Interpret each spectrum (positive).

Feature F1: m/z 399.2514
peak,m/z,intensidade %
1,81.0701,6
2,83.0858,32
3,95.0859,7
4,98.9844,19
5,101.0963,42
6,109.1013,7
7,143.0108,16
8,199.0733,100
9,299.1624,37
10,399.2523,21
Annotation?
Tentative: Tri(butoxyethyl)phosphate (C18H39O7P, [M+H]+), CCCCOCCOP(=O)(OCCOCCCC)OCCOCCCC, or a close isomer. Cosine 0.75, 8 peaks. RT 11.1 min.
Assigned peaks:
  m/z 83.0858 C6H11+
  m/z 98.9844 H4O4P+
  m/z 101.0963 C6H13O+
  m/z 143.0108 C2H8O5P+
  m/z 199.0733 C6H16O5P+
  m/z 299.1624 C12H28O6P+
  m/z 399.2523 C18H40O7P+ (precursor)

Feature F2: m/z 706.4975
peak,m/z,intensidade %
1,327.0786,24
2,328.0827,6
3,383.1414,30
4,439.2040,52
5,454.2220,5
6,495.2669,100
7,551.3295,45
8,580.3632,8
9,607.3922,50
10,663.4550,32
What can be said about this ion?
Not annotated. RT 11.1 min.

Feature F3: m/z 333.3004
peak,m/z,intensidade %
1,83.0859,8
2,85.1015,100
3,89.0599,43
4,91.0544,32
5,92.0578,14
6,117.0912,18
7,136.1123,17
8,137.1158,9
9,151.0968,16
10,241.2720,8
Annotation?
Likely formula C19H40O4 ([M+H]+, ion C19H41O4+). RT 11.1 min.
Possible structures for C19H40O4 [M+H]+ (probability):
  1-[1-(1-decoxypropan-2-yloxy)propan-2-yloxy]propan-2-ol, CCCCCCCCCCOCC(C)OCC(C)OCC(C)O, p=0.26
  2-[2-(2-tridecoxyethoxy)ethoxy]ethanol, CCCCCCCCCCCCCOCCOCCOCCO, p=0.11
  CC(CO)OCC(C)OCC(C)OC(C)(C)C(C)CC(C)(C)C, p=0.03
  not listed, p=0.60
Assigned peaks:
  m/z 83.0859 C6H11+
  m/z 85.1015 C6H13+
  m/z 91.0544 C7H7+
  m/z 117.0912 C6H13O2+
  m/z 151.0968 C6H15O4+

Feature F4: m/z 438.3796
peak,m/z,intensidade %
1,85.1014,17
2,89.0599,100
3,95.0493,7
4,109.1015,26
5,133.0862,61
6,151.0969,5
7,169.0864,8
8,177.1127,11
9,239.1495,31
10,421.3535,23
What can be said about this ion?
Likely formula C23H48O6 ([M+NH4]+, ion C23H52NO6+). RT 11.1 min.
Possible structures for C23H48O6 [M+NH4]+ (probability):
  2-[2-[2-[2-(2-tridecoxyethoxy)ethoxy]ethoxy]ethoxy]ethanol, CCCCCCCCCCCCCOCCOCCOCCOCCOCCO, p=0.30
  not listed, p=0.70
Assigned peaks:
  m/z 85.1014 C6H13+
  m/z 95.0493 C6H7O+
  m/z 109.1015 C8H13+
  m/z 151.0969 C6H15O4+
  m/z 169.0864 C9H13O3+
  m/z 239.1495 C10H23O6+
  m/z 421.3535 C23H49O6+ (loss of NH3)

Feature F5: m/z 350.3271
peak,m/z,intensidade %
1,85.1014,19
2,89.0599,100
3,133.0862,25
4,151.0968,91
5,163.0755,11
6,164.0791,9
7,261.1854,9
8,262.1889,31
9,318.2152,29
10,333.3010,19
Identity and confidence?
Likely formula C19H40O4 ([M+NH4]+, ion C19H44NO4+). RT 11.2 min.
Possible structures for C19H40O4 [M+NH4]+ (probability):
  2-[2-(2-tridecoxyethoxy)ethoxy]ethanol, CCCCCCCCCCCCCOCCOCCOCCO, p=0.43
  2-[2-[2-(11-methyldodecoxy)ethoxy]ethoxy]ethanol, CC(C)CCCCCCCCCCOCCOCCOCCO, p=0.03
  not listed, p=0.54
Assigned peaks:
  m/z 85.1014 C6H13+
  m/z 151.0968 C6H15O4+
  m/z 333.3010 C19H41O4+ (loss of NH3)

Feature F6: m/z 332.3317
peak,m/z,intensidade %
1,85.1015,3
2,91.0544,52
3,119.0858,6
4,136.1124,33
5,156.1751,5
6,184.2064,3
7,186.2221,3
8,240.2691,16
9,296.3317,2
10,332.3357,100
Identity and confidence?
Unassigned. RT 11.2 min.

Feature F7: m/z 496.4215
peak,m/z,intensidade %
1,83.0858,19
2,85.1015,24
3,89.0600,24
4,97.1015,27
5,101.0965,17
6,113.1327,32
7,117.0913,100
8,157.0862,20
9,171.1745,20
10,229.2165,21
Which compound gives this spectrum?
Likely formula C26H54O7 ([M+NH4]+, ion C26H58NO7+). RT 11.2 min.
Possible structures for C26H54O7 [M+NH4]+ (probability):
  CCCCCCCCOCC(C)OCC(C)OCC(C)OCC(C)OCC(C)OCC(C)O (in silico), p=0.14
  CCCCCCCCOC(C)COC(C)COC(C)COC(C)COC(C)COC(C)CO, p=0.07
  not listed, p=0.79
Assigned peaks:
  m/z 83.0858 C6H11+
  m/z 85.1015 C6H13+
  m/z 97.1015 C7H13+
  m/z 101.0965 C6H13O+
  m/z 113.1327 C8H17+
  m/z 117.0913 C6H13O2+
  m/z 157.0862 C8H13O3+
  m/z 171.1745 C11H23O+
  m/z 229.2165 C14H29O2+

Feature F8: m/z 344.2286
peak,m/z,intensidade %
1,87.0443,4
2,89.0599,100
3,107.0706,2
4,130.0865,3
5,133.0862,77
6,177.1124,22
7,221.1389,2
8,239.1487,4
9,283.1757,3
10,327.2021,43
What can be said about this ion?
[M+NH4]+ of C14H30O8: heptaethylene glycol, OCCOCCOCCOCCOCCOCCOCCO, or an isomer much like it. RT 11.3 min.
Possible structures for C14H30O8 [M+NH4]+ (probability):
  heptaethylene glycol, OCCOCCOCCOCCOCCOCCOCCO, p=0.48
  not listed, p=0.52
Assigned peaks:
  m/z 89.0599 C4H9O2+
  m/z 177.1124 C8H17O4+
  m/z 239.1487 C10H23O6+
  m/z 327.2021 C14H31O8+ (loss of NH3)

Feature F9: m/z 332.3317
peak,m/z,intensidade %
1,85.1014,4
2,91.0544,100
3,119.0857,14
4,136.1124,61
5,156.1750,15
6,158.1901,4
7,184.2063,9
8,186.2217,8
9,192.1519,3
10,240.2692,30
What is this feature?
No annotation. RT 11.3 min.

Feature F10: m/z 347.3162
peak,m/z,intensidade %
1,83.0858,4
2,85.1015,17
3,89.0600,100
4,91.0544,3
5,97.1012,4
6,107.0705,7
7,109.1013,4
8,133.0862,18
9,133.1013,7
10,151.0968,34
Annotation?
Composition C20H43O4+; not identified further. RT 11.4 min.
Assigned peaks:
  m/z 83.0858 C6H11+
  m/z 85.1015 C6H13+
  m/z 107.0705 C4H11O3+
  m/z 151.0968 C6H15O4+

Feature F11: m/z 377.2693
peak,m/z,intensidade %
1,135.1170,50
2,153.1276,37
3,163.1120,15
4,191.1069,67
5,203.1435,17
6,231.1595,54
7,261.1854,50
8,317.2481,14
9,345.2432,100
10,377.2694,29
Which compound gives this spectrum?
Composition C23H37O4+; not identified further. RT 11.5 min.
Assigned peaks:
  m/z 135.1170 C10H15+
  m/z 153.1276 C10H17O+
  m/z 163.1120 C11H15O+
  m/z 191.1069 C12H15O2+
  m/z 203.1435 C14H19O+
  m/z 231.1595 C12H23O4+
  m/z 261.1854 C17H25O2+
  m/z 317.2481 C21H33O2+ (loss of C2H4O2)
  m/z 345.2432 C22H33O3+ (loss of CH4O)
  m/z 377.2694 C23H37O4+ (precursor)

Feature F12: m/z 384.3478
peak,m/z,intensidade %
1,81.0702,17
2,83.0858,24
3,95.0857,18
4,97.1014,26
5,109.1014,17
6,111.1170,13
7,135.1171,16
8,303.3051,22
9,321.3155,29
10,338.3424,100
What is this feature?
Likely formula C23H45NO3 ([M+H]+, ion C23H46NO3+). RT 11.6 min.
Possible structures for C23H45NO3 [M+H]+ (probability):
  23-amino-23-oxotricosanoic acid, NC(=O)CCCCCCCCCCCCCCCCCCCCCC(=O)O, p=0.14
  not listed, p=0.86
Assigned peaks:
  m/z 81.0702 C6H9+
  m/z 83.0858 C6H11+
  m/z 95.0857 C7H11+
  m/z 97.1014 C7H13+
  m/z 109.1014 C8H13+
  m/z 111.1170 C8H15+
  m/z 135.1171 C10H15+
  m/z 303.3051 C22H39+ (loss of CH7NO3)
  m/z 321.3155 C22H41O+ (loss of CH5NO2)
  m/z 338.3424 C22H44NO+ (loss of CH2O2)

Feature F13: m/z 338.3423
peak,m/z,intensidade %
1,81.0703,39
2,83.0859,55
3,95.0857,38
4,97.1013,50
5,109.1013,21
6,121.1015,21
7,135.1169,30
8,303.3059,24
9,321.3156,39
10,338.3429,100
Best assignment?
Composition C22H44NO+; not identified further. RT 11.6 min.
Assigned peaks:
  m/z 81.0703 C6H9+
  m/z 83.0859 C6H11+
  m/z 95.0857 C7H11+
  m/z 97.1013 C7H13+
  m/z 109.1013 C8H13+
  m/z 121.1015 C9H13+
  m/z 135.1169 C10H15+
  m/z 303.3059 C22H39+ (loss of H2O + NH3)
  m/z 321.3156 C22H41O+ (loss of NH3)
  m/z 338.3429 C22H44NO+ (precursor)

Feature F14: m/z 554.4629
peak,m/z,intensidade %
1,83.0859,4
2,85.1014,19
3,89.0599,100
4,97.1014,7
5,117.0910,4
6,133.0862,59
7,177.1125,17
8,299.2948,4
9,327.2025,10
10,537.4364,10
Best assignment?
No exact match. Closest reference: Polidocanol, CCCCCCCCCCCCOCCOCCOCCOCCOCCOCCOCCOCCOCCO ([M+NH4]+ 600.4681), shifted by -46.0055 (-CH2O2). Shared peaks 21, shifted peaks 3. Formula C29H60O8, [M+NH4]+. The scaffold is a hypothesis. RT 11.6 min.
Assigned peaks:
  m/z 83.0859 C6H11+
  m/z 85.1014 C6H13+
  m/z 97.1014 C7H13+
  m/z 117.0910 C6H13O2+
  m/z 327.2025 C14H31O8+
  m/z 537.4364 C29H61O8+ (loss of NH3)

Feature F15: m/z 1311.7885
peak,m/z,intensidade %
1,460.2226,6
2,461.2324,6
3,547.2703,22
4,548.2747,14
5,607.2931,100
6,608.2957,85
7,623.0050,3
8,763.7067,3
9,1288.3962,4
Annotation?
Not annotated. RT 11.8 min.

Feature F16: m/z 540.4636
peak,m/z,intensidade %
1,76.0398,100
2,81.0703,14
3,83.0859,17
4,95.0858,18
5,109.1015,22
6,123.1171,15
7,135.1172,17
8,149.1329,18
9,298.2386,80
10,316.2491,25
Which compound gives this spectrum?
Composition C32H62NO5+; not identified further. RT 11.8 min.
Assigned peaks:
  m/z 76.0398 C2H6NO2+
  m/z 81.0703 C6H9+
  m/z 83.0859 C6H11+
  m/z 95.0858 C7H11+
  m/z 109.1015 C8H13+
  m/z 123.1171 C9H15+
  m/z 135.1172 C10H15+
  m/z 149.1329 C11H17+
  m/z 298.2386 C17H32NO3+
  m/z 316.2491 C17H34NO4+

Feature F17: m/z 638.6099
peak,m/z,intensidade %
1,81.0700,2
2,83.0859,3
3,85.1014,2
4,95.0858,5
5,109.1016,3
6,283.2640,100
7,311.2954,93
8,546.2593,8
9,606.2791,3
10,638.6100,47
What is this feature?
Composition C40H80NO4+; not identified further. RT 11.8 min.
Assigned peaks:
  m/z 95.0858 C7H11+
  m/z 283.2640 C18H35O2+
  m/z 311.2954 C20H39O2+
  m/z 638.6100 C40H80NO4+ (precursor)

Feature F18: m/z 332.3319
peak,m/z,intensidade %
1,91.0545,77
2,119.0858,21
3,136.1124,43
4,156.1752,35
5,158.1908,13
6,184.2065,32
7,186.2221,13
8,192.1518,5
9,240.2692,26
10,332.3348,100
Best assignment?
Not annotated. RT 11.9 min.

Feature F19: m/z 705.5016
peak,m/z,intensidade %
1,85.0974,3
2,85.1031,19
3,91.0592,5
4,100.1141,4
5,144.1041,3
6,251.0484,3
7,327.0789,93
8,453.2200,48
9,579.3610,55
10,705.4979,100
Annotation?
No annotation. RT 12.0 min.

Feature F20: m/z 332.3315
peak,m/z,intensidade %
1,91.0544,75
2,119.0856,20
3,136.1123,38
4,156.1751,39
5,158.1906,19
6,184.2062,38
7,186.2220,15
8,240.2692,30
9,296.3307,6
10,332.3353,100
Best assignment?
Not annotated. RT 12.2 min.

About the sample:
Source given for the study: environmental samples
Instrument: Q Exactive
Study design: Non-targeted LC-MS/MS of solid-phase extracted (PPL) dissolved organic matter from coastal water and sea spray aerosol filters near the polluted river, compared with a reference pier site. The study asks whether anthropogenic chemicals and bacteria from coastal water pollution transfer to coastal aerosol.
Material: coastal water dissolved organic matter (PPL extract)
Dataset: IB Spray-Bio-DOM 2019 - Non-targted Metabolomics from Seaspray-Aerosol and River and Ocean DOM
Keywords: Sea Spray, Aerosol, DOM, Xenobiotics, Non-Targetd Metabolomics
